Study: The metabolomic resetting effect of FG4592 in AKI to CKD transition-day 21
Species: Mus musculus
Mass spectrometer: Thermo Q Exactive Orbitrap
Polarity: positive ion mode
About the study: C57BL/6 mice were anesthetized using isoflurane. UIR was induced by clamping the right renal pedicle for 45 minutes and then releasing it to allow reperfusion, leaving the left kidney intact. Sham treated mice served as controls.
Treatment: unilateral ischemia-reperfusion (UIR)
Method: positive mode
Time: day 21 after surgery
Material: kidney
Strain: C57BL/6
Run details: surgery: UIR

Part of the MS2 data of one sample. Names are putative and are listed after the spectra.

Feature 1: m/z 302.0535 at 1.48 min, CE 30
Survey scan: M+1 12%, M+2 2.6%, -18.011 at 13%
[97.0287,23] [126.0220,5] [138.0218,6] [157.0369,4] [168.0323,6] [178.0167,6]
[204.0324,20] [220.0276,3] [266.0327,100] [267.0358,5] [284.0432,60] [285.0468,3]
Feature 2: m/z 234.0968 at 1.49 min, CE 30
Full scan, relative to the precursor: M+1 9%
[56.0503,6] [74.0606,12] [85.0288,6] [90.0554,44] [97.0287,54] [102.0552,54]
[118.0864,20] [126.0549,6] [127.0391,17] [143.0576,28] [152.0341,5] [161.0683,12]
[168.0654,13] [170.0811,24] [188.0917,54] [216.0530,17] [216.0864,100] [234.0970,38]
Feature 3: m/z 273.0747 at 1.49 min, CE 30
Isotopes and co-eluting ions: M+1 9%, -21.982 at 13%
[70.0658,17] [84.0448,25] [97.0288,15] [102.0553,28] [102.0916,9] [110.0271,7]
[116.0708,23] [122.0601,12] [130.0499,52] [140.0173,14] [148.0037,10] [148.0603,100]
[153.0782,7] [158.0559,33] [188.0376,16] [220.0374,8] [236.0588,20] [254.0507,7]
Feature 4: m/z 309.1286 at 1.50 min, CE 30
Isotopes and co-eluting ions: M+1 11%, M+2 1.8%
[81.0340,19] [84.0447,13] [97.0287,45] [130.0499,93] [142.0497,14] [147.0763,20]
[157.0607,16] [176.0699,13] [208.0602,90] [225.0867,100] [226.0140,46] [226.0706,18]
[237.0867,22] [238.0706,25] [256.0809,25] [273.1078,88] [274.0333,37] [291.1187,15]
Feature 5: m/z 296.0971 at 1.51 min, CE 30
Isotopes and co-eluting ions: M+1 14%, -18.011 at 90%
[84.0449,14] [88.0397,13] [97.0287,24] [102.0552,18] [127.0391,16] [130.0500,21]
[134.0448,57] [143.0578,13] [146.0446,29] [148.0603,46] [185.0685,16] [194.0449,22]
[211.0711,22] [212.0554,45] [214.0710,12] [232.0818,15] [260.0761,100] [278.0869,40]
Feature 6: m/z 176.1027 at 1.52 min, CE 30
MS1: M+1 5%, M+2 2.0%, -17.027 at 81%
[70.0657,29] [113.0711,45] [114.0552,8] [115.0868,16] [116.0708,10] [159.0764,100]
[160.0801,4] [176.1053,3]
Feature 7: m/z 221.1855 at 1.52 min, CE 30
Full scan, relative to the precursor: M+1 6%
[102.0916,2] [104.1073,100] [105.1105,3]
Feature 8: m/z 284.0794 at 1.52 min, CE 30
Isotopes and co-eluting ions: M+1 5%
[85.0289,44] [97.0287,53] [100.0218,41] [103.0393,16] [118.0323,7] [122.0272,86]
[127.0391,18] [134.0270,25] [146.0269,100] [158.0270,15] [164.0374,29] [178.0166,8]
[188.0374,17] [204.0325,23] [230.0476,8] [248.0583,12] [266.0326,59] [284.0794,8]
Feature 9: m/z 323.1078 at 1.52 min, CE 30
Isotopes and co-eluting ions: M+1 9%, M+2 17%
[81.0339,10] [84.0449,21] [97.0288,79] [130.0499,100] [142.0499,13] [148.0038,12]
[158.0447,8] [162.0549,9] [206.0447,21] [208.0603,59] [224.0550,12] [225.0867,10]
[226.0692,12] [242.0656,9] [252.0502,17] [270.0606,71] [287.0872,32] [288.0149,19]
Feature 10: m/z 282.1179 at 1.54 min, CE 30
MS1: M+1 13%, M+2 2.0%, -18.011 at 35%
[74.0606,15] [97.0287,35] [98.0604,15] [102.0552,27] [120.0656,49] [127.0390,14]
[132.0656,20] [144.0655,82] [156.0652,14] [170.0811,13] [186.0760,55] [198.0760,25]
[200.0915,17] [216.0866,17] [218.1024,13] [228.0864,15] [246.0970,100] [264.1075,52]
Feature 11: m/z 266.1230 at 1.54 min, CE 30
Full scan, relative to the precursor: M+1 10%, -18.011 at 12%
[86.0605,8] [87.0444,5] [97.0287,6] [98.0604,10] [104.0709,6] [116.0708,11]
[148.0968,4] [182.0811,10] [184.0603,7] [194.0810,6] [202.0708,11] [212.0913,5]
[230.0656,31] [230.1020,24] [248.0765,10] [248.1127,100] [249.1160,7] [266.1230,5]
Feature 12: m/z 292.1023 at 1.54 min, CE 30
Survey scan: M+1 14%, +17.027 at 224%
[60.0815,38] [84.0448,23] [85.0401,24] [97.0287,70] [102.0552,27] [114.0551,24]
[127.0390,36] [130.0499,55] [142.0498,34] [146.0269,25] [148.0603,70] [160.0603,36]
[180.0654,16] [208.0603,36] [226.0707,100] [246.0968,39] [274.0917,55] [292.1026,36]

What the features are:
1 (302.0535): C8H16NO9S+; most likely C8H15NO9S as [M+H]+. No structure assigned. (p = 0.93).
Peak formulas, by exact mass: 97.0287 = C5H5O2+; 126.0220 = C2H8NO3S+; 138.0218 = C3H8NO3S+; 168.0323 = C4H10NO4S+; 178.0167 = C5H8NO4S+; 204.0324 = C7H10NO4S+ loss of CH6O5; 266.0327 = C8H12NO7S+ loss of 2 H2O; 284.0432 = C8H14NO8S+ loss of H2O
Possible structures for C8H15NO9S [M+H]+ (probability): O=C(NCCS(=O)(=O)O)C1OC(O)C(O)C(O)C1O (in silico) 11%; something else 89%
2 (234.0968): Ion formula C9H16NO6+; adduct and structure open. Likely class: Carboxylic acids and derivatives. (p = 1.00).
Peak formulas, by exact mass: 56.0503 = C3H6N+; 74.0606 = C3H8NO+; 85.0288 = C4H5O2+; 90.0554 = C3H8NO2+; 97.0287 = C5H5O2+; 102.0552 = C4H8NO2+; 118.0864 = C5H12NO2+; 126.0549 = C6H8NO2+; 127.0391 = C6H7O3+; 152.0341 = C7H6NO3+ loss of C2H10O3; 168.0654 = C8H10NO3+ loss of CH6O3; 170.0811 = C8H12NO3+ loss of CH2O2 + H2O; 188.0917 = C8H14NO4+ loss of CH2O2; 216.0864 = C9H14NO5+ loss of H2O; 234.0970 = precursor
3 (273.0747): Ion formula C7H17N2O7S+; adduct and structure open. Another ion of the same compound would help confirm this.
Peak formulas, by exact mass: 70.0658 = C4H8N+; 84.0448 = C4H6NO+; 97.0288 = C5H5O2+; 102.0553 = C4H8NO2+; 102.0916 = C5H12NO+; 110.0271 = C2H8NO2S+; 116.0708 = C5H10NO2+; 122.0601 = C7H8NO+; 130.0499 = C5H8NO3+; 140.0173 = C6H6NOS+; 148.0603 = C5H10NO4+
4 (309.1286): C11H21N2O8+; most likely C11H20N2O8 as [M+H]+. No structure assigned. Likely class: Carboxylic acids and derivatives.
Peak formulas, by exact mass: 81.0340 = C5H5O+; 84.0447 = C4H6NO+; 97.0287 = C5H5O2+; 130.0499 = C5H8NO3+; 142.0497 = C6H8NO3+; 147.0763 = C5H11N2O3+; 157.0607 = C6H9N2O3+; 176.0699 = C10H10NO2+; 208.0602 = C10H10NO4+; 225.0867 = C10H13N2O4+ loss of CH8O4; 226.0706 = C10H12NO5+ loss of CH9NO3; 237.0867 = C11H13N2O4+ loss of H8O4; 238.0706 = C11H12NO5+ loss of H9NO3; 273.1078 = C11H17N2O6+ loss of 2 H2O; 291.1187 = C11H19N2O7+ loss of H2O
Possible structures for C11H20N2O8 [M+H]+ (probability): NC(=O)CCC(NCC(=O)C(O)C(O)C(O)CO)C(=O)O 45%; NC(=O)CCC(NC(C=O)C(O)C(O)C(O)CO)C(=O)O (in silico) 3%; something else 52%
5 (296.0971): C10H18NO9+; most likely C10H17NO9 as [M+H]+. No structure assigned. Likely class: Carboxylic acids and derivatives.
Peak formulas, by exact mass: 84.0449 = C4H6NO+; 88.0397 = C3H6NO2+; 97.0287 = C5H5O2+; 102.0552 = C4H8NO2+; 127.0391 = C6H7O3+; 130.0500 = C5H8NO3+; 134.0448 = C4H8NO4+; 146.0446 = C5H8NO4+; 148.0603 = C5H10NO4+; 185.0685 = C8H11NO4+•; 194.0449 = C9H8NO4+; 212.0554 = C9H10NO5+ loss of CH8O4; 214.0710 = C9H12NO5+ loss of CH6O4; 232.0818 = C9H14NO6+ loss of CH2O2 + H2O; 260.0761 = C10H14NO7+ loss of 2 H2O; 278.0869 = C10H16NO8+ loss of H2O
6 (176.1027): Neutral formula C6H13N3O3 ([M+H]+); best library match Citrulline, SMILES NC(=O)NCCCC(N)C(=O)O. Belongs to Carboxylic acids and derivatives.
Peak formulas, by exact mass: 70.0657 = C4H8N+; 113.0711 = C5H9N2O+ loss of CH5NO2; 114.0552 = C5H8NO2+ loss of CH6N2O; 115.0868 = C5H11N2O+ loss of CH3NO2; 116.0708 = C5H10NO2+ from *CCCC(N)C(=O)O; 159.0764 = C6H11N2O3+ loss of NH3; 176.1053 = precursor
7 (221.1855): Ion formula C10H25N2O3+; adduct and structure open. Another ion of the same compound would help confirm this.
Peak formulas, by exact mass: 104.1073 = C5H14NO+
8 (284.0794): C9H18NO7S+; most likely C9H17NO7S as [M+H]+. No structure assigned.
Peak formulas, by exact mass: 85.0289 = C4H5O2+; 97.0287 = C5H5O2+; 100.0218 = C4H6NS+; 103.0393 = C4H7O3+; 118.0323 = C4H8NOS+; 122.0272 = C3H8NO2S+; 127.0391 = C6H7O3+; 134.0270 = C4H8NO2S+; 146.0269 = C5H8NO2S+; 158.0270 = C6H8NO2S+; 164.0374 = C5H10NO3S+; 178.0166 = C5H8NO4S+; 188.0374 = C7H10NO3S+ loss of C2H8O4; 204.0325 = C7H10NO4S+ loss of C2H8O3; 230.0476 = C9H12NO4S+ loss of 3 H2O; 248.0583 = C9H14NO5S+ loss of 2 H2O; 284.0794 = precursor
9 (323.1078): C11H19N2O9+; most likely C11H18N2O9 as [M+H]+. No structure assigned. Likely class: Carboxylic acids and derivatives. (p = 0.93).
Peak formulas, by exact mass: 81.0339 = C5H5O+; 84.0449 = C4H6NO+; 97.0288 = C5H5O2+; 130.0499 = C5H8NO3+; 142.0499 = C6H8NO3+; 158.0447 = C6H8NO4+; 162.0549 = C9H8NO2+; 206.0447 = C10H8NO4+; 208.0603 = C10H10NO4+; 224.0550 = C10H10NO5+ loss of CH9NO4; 225.0867 = C10H13N2O4+ loss of CH6O5; 242.0656 = C10H12NO6+ loss of CH7NO3; 252.0502 = C11H10NO6+ loss of H9NO3; 270.0606 = C11H12NO7+ loss of 2 H2O + NH3; 287.0872 = C11H15N2O7+ loss of 2 H2O
10 (282.1179): C10H20NO8+; most likely C10H19NO8 as [M+H]+. No structure assigned.
Peak formulas, by exact mass: 74.0606 = C3H8NO+; 97.0287 = C5H5O2+; 98.0604 = C5H8NO+; 102.0552 = C4H8NO2+; 120.0656 = C4H10NO3+; 127.0390 = C6H7O3+; 132.0656 = C5H10NO3+; 144.0655 = C6H10NO3+; 156.0652 = C7H10NO3+; 170.0811 = C8H12NO3+; 186.0760 = C8H12NO4+ loss of C2H8O4; 198.0760 = C9H12NO4+ loss of CH8O4; 200.0915 = C9H14NO4+ loss of CH6O4; 216.0866 = C9H14NO5+ loss of CH6O3; 218.1024 = C9H16NO5+ loss of CH2O2 + H2O; 228.0864 = C10H14NO5+ loss of 3 H2O; 246.0970 = C10H16NO6+ loss of 2 H2O; 264.1075 = C10H18NO7+ loss of H2O
Possible structures for C10H19NO8 [M+H]+ (probability): CC(O)C(NCC1(O)OCC(O)C(O)C1O)C(=O)O 9%; CC(O)C(NCC(=O)C(O)C(O)C(O)CO)C(=O)O 6%; CC(O)C(NC(C=O)C(O)C(O)C(O)CO)C(=O)O (in silico) 6%; N-(1-Deoxy-1-fructosyl)threonine, CC(O)C(NCC1(O)OC(CO)C(O)C1O)C(=O)O 4%; something else 75%
11 (266.1230): C10H20NO7+; most likely C10H19NO7 as [M+H]+. No structure assigned. (p = 0.95).
Peak formulas, by exact mass: 86.0605 = C4H8NO+; 87.0444 = C4H7O2+; 97.0287 = C5H5O2+; 98.0604 = C5H8NO+; 104.0709 = C4H10NO2+; 116.0708 = C5H10NO2+; 148.0968 = C6H14NO3+; 182.0811 = C9H12NO3+ loss of CH8O4; 184.0603 = C8H10NO4+ loss of C2H10O3; 194.0810 = C10H12NO3+ loss of H8O4; 202.0708 = C8H12NO5+ loss of C2H8O2; 212.0913 = C10H14NO4+ loss of 3 H2O; 230.1020 = C10H16NO5+ loss of 2 H2O; 248.1127 = C10H18NO6+ loss of H2O; 266.1230 = precursor
Possible structures for C10H19NO7 [M+H]+ (probability): 1-[(3-carboxypropyl)amino]-1-deoxy-fructofuranose, O=C(O)CCCNCC1(O)OC(CO)C(O)C1O 13%; O=CC(NCCCC(=O)O)C(O)C(O)C(O)CO (in silico) 5%; O=C(O)CCCNCC(=O)C(O)C(O)C(O)CO 4%; something else 78%
12 (292.1023): Ion formula C11H18NO8+; adduct and structure open. Likely class: Carboxylic acids and derivatives.
Peak formulas, by exact mass: 60.0815 = C3H10N+; 84.0448 = C4H6NO+; 97.0287 = C5H5O2+; 102.0552 = C4H8NO2+; 114.0551 = C5H8NO2+; 127.0390 = C6H7O3+; 130.0499 = C5H8NO3+; 142.0498 = C6H8NO3+; 148.0603 = C5H10NO4+; 160.0603 = C6H10NO4+; 180.0654 = C9H10NO3+; 208.0603 = C10H10NO4+ loss of CH8O4; 226.0707 = C10H12NO5+ loss of CH6O3; 246.0968 = C10H16NO6+ loss of CH2O2; 274.0917 = C11H16NO7+ loss of H2O; 292.1026 = precursor
